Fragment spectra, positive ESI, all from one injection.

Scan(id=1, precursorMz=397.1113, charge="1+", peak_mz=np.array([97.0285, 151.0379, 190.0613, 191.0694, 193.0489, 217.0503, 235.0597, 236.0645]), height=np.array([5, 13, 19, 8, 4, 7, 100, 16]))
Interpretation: Peaks explained: 235.0597 C12H11O5+, 191.0694 C11H11O3+, 151.0379 C8H7O3+, 97.0285 C5H5O2+. Likely formula C18H20O10 ([M+H]+, ion C18H21O10+). Estimated probability 0.97. RT = 4.9 min.
Candidates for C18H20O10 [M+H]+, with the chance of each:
  Cc1cc(OC2OC(CO)C(O)C(O)C2O)cc2oc(CC(=O)O)cc(=O)c12 (in silico), p=0.09
  Cc1cc(O)cc2oc(CC(=O)OC3OC(CO)C(O)C(O)C3O)cc(=O)c12 (in silico), p=0.03
  something else, p=0.88

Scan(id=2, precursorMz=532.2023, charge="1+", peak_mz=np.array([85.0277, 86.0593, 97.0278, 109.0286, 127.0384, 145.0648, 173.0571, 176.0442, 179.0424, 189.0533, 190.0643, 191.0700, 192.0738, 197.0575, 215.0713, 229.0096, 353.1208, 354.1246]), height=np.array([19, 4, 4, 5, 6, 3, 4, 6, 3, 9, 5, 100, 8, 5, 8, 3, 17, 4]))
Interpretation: Likely formula C23H30O13 ([M+NH4]+, ion C23H34NO13+). Likely class: Organooxygen compounds. Estimated probability 0.91. RT = 4.3 min

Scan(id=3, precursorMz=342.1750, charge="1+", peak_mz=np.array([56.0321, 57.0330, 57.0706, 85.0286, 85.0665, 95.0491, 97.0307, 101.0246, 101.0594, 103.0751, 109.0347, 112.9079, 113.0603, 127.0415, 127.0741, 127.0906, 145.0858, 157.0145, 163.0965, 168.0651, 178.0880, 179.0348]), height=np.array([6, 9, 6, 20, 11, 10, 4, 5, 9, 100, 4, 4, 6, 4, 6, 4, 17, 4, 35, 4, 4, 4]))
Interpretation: Likely formula C13H24O9 ([M+NH4]+, ion C13H28NO9+). Likely class: Fatty Acyls. Estimated probability 0.96. RT = 4.6 min

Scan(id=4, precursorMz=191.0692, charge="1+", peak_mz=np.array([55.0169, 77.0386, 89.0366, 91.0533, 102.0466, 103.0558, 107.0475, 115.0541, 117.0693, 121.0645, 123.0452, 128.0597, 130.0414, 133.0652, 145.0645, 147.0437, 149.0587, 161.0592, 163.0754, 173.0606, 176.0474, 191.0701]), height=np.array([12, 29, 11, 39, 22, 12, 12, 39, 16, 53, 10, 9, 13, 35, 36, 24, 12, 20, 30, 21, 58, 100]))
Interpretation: Likely formula C11H10O3 ([M+H]+, ion C11H11O3+). Estimated probability 0.92. RT = 4.8 min

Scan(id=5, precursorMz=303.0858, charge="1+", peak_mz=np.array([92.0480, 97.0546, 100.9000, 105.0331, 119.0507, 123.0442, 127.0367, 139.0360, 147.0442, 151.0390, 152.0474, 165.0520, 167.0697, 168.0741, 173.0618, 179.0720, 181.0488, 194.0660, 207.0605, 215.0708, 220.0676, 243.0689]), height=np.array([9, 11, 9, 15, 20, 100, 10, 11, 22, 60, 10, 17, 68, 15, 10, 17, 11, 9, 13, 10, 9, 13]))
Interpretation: Fragments: 181.0488 C9H9O4+, 167.0697 C9H11O3+, 151.0390 C8H7O3+, 147.0442 C9H7O2+, 123.0442 C7H7O2+, 105.0331 C7H5O+. The ion is C16H15O6+. Estimated probability 0.99. RT = 4.4 min

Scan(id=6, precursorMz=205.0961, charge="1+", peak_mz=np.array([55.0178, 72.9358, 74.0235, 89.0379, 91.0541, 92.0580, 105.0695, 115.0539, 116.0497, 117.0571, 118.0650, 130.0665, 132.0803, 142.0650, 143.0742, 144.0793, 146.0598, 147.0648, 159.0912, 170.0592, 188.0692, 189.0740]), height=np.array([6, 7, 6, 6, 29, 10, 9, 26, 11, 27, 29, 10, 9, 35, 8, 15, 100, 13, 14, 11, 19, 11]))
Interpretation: Formula C11H12N2O2, ion [M+H]+. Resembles Tryptophan (NC(Cc1c[nH]c2ccccc12)C(=O)O) but not peak for peak; possibly an isomer. Belongs to Indoles and derivatives. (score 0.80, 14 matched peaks). RT = 3.8 min

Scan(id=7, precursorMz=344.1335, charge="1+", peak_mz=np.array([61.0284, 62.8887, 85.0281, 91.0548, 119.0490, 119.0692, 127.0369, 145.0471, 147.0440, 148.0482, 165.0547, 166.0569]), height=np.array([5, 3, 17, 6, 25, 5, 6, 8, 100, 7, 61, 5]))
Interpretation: Assigned ions: 165.0547 C9H9O3+, 147.0440 C9H7O2+. Likely formula C15H18O8 ([M+NH4]+, ion C15H22NO8+). Likely class: Organooxygen compounds. Estimated probability 0.96. RT = 4.9 min.
Candidates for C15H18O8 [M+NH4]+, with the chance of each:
  O=C(O)C=Cc1ccc(OC2OC(CO)C(O)C(O)C2O)cc1, p=0.30
  Coumaroyl Hexoside, O=C(C=Cc1ccc(O)cc1)OC1OC(CO)C(O)C(O)C1O, p=0.08
  O=C(O)C=Cc1ccccc1OC1OC(CO)C(O)C(O)C1O, p=0.05
  something else, p=0.57

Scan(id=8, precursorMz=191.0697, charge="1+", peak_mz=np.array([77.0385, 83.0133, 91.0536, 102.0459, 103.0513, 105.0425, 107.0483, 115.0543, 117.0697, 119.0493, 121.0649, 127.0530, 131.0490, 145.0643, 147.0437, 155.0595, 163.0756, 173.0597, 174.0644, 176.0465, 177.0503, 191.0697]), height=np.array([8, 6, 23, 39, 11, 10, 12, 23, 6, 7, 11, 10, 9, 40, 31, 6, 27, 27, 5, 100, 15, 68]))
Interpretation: Fragments: 147.0437 C9H7O2+, 145.0643 C10H9O+. The ion is C11H11O3+. Estimated probability 1.00. RT = 4.4 min

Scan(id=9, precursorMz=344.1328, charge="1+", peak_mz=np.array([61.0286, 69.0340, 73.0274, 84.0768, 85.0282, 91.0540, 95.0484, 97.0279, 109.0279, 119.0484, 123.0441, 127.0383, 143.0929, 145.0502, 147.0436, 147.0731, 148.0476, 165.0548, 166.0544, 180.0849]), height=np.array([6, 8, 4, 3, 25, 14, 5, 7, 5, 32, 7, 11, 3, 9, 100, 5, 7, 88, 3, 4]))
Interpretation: Assigned ions: 165.0548 C9H9O3+, 147.0436 C9H7O2+. Likely formula C15H18O8 ([M+NH4]+, ion C15H22NO8+). Likely class: Organooxygen compounds. Estimated probability 0.96. RT = 4.9 min.
Candidates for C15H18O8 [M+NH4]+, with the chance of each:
  O=C(O)C=Cc1ccc(OC2OC(CO)C(O)C(O)C2O)cc1, p=0.30
  Coumaroyl Hexoside, O=C(C=Cc1ccc(O)cc1)OC1OC(CO)C(O)C(O)C1O, p=0.08
  O=C(O)C=Cc1ccccc1OC1OC(CO)C(O)C(O)C1O, p=0.05
  something else, p=0.57

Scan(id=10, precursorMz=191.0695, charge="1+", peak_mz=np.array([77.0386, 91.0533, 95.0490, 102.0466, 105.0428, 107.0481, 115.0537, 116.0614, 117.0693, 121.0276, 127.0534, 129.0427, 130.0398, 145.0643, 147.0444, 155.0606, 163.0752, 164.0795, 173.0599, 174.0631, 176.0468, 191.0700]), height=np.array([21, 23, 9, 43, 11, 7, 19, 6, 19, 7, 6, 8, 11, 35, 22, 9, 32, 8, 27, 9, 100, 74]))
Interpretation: The ion is C11H11O3+. Estimated probability 1.00. RT = 4.4 min

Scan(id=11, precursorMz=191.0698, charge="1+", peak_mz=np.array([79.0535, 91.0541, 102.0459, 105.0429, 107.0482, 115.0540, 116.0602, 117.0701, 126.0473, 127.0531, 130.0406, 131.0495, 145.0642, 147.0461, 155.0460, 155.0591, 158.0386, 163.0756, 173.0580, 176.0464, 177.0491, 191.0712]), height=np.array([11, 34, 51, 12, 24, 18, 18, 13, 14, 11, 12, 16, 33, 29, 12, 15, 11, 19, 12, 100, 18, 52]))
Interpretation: Likely formula C11H10O3 ([M+H]+, ion C11H11O3+). Estimated probability 0.94. RT = 4.3 min

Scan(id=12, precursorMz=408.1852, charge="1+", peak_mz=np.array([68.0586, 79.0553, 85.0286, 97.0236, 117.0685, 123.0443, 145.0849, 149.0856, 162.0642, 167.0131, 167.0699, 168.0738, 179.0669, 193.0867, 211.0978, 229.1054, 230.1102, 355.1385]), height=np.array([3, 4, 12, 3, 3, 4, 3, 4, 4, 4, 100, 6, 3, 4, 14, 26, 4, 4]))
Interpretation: Likely formula C17H26O10 ([M+NH4]+, ion C17H30NO10+). Estimated probability 0.94. RT = 4.3 min.
Candidates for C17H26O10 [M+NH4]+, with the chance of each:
  COc1cc(CC(O)CO)cc(OC)c1OC1OC(CO)C(O)C(O)C1O, p=0.52
  Todatriol glucoside, COc1cc(CC(O)COC2OC(CO)C(O)C(O)C2O)cc(O)c1OC, p=0.10
  COc1cc(CC(O)COC2OC(CO)C(O)C(O)C2O)cc(OC)c1O, p=0.06
  something else, p=0.32

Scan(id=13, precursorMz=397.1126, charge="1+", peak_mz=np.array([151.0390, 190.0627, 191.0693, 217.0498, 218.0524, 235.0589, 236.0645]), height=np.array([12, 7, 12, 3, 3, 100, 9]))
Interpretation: Likely formula C18H20O10 ([M+H]+, ion C18H21O10+). Estimated probability 0.98. RT = 4.9 min.
Candidates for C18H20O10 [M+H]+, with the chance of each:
  Cc1cc(OC2OC(CO)C(O)C(O)C2O)cc2oc(CC(=O)O)cc(=O)c12 (in silico), p=0.09
  Cc1cc(O)cc2oc(CC(=O)OC3OC(CO)C(O)C(O)C3O)cc(=O)c12 (in silico), p=0.03
  something else, p=0.88

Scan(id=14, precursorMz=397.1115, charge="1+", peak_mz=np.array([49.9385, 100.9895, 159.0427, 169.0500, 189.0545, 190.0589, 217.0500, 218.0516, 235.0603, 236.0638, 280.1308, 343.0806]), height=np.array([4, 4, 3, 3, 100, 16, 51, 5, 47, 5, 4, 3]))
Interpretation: Likely formula C18H20O10 ([M+H]+, ion C18H21O10+). Estimated probability 0.93. RT = 4.5 min.
Candidates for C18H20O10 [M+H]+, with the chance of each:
  Cc1c(CC(=O)O)c(=O)oc2cc(OC3OC(CO)C(O)C(O)C3O)ccc12 (in silico), p=0.05
  Cc1c(CC(=O)OC2OC(CO)C(O)C(O)C2O)c(=O)oc2cc(O)ccc12 (in silico), p=0.05
  something else, p=0.90

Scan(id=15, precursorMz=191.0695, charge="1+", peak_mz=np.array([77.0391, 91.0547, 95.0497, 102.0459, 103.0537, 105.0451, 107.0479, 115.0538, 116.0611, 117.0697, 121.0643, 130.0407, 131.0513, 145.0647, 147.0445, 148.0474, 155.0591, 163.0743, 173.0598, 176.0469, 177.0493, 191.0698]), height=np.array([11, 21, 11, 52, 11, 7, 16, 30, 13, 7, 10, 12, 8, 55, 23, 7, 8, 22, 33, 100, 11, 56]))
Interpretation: The ion is C11H11O3+. Estimated probability 1.00. RT = 4.3 min

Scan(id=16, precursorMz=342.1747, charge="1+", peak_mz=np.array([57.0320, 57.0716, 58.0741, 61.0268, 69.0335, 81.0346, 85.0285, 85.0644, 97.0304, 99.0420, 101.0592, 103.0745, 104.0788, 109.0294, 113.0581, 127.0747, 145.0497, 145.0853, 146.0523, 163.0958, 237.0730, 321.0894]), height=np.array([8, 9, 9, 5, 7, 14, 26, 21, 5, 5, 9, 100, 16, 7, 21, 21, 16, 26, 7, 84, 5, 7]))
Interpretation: Main product ions: 163.0958 C7H15O4+, 103.0745 C5H11O2+. Likely formula C13H24O9 ([M+NH4]+, ion C13H28NO9+). Likely class: Fatty Acyls. Estimated probability 0.96. RT = 4.6 min

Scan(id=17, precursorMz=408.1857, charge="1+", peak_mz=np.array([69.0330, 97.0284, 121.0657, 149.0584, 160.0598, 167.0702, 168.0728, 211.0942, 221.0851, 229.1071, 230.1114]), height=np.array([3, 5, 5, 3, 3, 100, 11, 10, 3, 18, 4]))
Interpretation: Assigned ions: 229.1071 C11H17O5+, 167.0702 C9H11O3+. Likely formula C17H26O10 ([M+NH4]+, ion C17H30NO10+). Estimated probability 0.94. RT = 4.3 min.
Candidates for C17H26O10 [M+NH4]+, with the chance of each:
  COc1cc(CC(O)CO)cc(OC)c1OC1OC(CO)C(O)C(O)C1O, p=0.52
  Todatriol glucoside, COc1cc(CC(O)COC2OC(CO)C(O)C(O)C2O)cc(O)c1OC, p=0.10
  COc1cc(CC(O)COC2OC(CO)C(O)C(O)C2O)cc(OC)c1O, p=0.06
  something else, p=0.32

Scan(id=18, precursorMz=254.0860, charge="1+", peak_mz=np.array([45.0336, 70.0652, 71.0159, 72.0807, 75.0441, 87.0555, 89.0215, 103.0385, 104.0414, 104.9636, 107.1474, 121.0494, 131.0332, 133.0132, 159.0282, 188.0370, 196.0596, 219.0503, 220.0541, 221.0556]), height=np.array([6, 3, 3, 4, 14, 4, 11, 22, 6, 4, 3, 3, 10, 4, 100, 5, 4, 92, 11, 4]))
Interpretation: Peaks explained: 219.0503 C8H11O7+, 159.0282 C6H7O5+, 131.0332 C5H7O4+, 103.0385 C4H7O3+, 75.0441 C3H7O2+, 45.0336 C2H5O+. Likely formula C8H12O8 ([M+NH4]+, ion C8H16NO8+). Estimated probability 0.96. RT = 3.5 min.
Candidates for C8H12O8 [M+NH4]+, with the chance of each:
  COC(=O)C(O)C(O)(C(=O)OC)C(=O)OC (in silico), p=0.13
  COC(=O)C(O)C(O)(CC(=O)O)C(=O)OC, p=0.09
  something else, p=0.78

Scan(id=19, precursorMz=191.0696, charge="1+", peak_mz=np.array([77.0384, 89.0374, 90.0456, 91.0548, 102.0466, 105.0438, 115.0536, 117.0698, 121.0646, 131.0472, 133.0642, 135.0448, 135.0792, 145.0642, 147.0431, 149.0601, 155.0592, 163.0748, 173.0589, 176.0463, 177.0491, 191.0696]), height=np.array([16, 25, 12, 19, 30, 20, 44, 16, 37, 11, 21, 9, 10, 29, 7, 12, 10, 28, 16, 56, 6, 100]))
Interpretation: Fragments: 163.0748 C10H11O2+, 145.0642 C10H9O+, 121.0646 C8H9O+, 115.0536 C9H7+. The ion is C11H11O3+. Estimated probability 1.00. RT = 4.8 min

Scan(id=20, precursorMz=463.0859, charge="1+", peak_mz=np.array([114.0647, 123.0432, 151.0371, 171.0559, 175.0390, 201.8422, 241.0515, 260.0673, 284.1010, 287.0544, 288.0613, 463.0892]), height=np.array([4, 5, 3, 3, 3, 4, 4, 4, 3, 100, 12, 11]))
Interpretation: Fragment formulas: 287.0544 C15H11O6+, 123.0432 C7H7O2+. The ion is C21H19O12+. Likely class: Flavonoids. Estimated probability 0.98. RT = 4.5 min.
Candidates, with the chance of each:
  O=C(O)C1OC(Oc2cc(O)c3cc(O)c(-c4ccc(O)c(O)c4)[o+]c3c2)C(O)C(O)C1O as [M]+, p=0.25
  O=C(O)C1OC(Oc2cc3c(O)cc(O)cc3[o+]c2-c2ccc(O)c(O)c2)C(O)C(O)C1O as [M]+, p=0.23
  Scutellarein-7-glucuronide, O=C(O)C1OC(Oc2cc3oc(-c4ccc(O)cc4)cc(=O)c3c(O)c2O)C(O)C(O)C1O as [M+H]+, p=0.03
  O=C(O)C1OC(Oc2cc(-c3[o+]c4cc(O)cc(O)c4cc3O)ccc2O)C(O)C(O)C1O as [M]+, p=0.03
  something else, p=0.46

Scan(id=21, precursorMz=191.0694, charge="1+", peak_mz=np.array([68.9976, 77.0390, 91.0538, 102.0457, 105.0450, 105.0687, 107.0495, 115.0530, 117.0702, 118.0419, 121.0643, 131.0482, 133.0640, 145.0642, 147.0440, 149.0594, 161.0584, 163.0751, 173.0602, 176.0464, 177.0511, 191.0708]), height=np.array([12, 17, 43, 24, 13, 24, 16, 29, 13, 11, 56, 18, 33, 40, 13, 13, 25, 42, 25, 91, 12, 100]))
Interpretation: The ion is C11H11O3+. Estimated probability 1.00. RT = 4.8 min

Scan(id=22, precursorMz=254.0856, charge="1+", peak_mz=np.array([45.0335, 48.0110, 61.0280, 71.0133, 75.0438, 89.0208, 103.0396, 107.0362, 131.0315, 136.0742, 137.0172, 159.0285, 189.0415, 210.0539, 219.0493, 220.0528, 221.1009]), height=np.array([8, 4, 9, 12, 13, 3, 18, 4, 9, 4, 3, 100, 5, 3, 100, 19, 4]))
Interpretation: Main product ions: 219.0493 C8H11O7+, 159.0285 C6H7O5+, 103.0396 C4H7O3+. Likely formula C8H12O8 ([M+NH4]+, ion C8H16NO8+). Estimated probability 0.96. RT = 3.5 min.
Candidates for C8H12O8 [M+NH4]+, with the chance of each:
  COC(=O)C(O)C(O)(C(=O)OC)C(=O)OC (in silico), p=0.13
  COC(=O)C(O)C(O)(CC(=O)O)C(=O)OC, p=0.09
  something else, p=0.78

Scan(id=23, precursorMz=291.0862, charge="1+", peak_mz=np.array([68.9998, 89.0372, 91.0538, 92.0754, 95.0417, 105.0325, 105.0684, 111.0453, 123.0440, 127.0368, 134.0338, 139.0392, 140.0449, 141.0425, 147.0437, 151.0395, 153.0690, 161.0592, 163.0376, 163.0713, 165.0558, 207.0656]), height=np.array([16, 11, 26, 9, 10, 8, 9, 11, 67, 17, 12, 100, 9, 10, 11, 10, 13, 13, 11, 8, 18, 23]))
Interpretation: The ion is C15H15O6+. Likely class: Flavonoids. Estimated probability 0.98. RT = 4.7 min.
Candidates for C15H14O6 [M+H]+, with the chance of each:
  epicatechin, Oc1cc(O)c2c(c1)OC(c1ccc(O)c(O)c1)C(O)C2, p=0.34
  3`,4,4`,5,7-Pentahydroxyflavan, Oc1cc(O)c2c(c1)OC(c1ccc(O)c(O)c1)CC2O, p=0.05
  something else, p=0.61

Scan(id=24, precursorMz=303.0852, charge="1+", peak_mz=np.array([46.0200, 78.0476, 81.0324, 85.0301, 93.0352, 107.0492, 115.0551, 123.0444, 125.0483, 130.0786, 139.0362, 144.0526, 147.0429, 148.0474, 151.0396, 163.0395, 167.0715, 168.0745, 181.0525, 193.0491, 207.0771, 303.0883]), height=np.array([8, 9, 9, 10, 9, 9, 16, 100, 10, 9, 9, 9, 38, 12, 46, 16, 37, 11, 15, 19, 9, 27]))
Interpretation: Main product ions: 151.0396 C8H7O3+, 147.0429 C9H7O2+, 123.0444 C7H7O2+. The ion is C16H15O6+. Estimated probability 0.99. RT = 4.4 min.
Candidates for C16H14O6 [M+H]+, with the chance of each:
  O=CC1Cc2c(O)cc(O)cc2OC1c1ccc(O)c(O)c1, p=0.10
  Peltogynan-4-alpha-ol, Oc1ccc2c(c1)OC1c3cc(O)c(O)cc3COC1C2O, p=0.08
  Mopanan-4alpha-ol, Oc1ccc2c(c1)OC1c3ccc(O)c(O)c3COC1C2O, p=0.04
  something else, p=0.78

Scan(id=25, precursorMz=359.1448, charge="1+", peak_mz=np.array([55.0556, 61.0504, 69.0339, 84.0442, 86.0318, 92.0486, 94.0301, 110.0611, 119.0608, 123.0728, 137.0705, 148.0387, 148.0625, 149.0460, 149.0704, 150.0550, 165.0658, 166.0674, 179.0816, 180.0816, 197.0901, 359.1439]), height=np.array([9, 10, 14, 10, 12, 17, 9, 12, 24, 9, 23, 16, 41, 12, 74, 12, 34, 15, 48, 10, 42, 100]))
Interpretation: Likely formula C15H22N2O8 ([M+H]+, ion C15H23N2O8+). Likely class: Pyridines and derivatives. Estimated probability 0.92. RT = 3.6 min

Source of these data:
Organism or sample type: Nepenthes x ventrata
Instrument: Bruker Daltonics maXis series
This injection: treatment: fed Drosophila melanogaster; extract: polar (methanol buffer); material: leaf blade; time: 72 h; method: concentrated injection, positive mode
Title: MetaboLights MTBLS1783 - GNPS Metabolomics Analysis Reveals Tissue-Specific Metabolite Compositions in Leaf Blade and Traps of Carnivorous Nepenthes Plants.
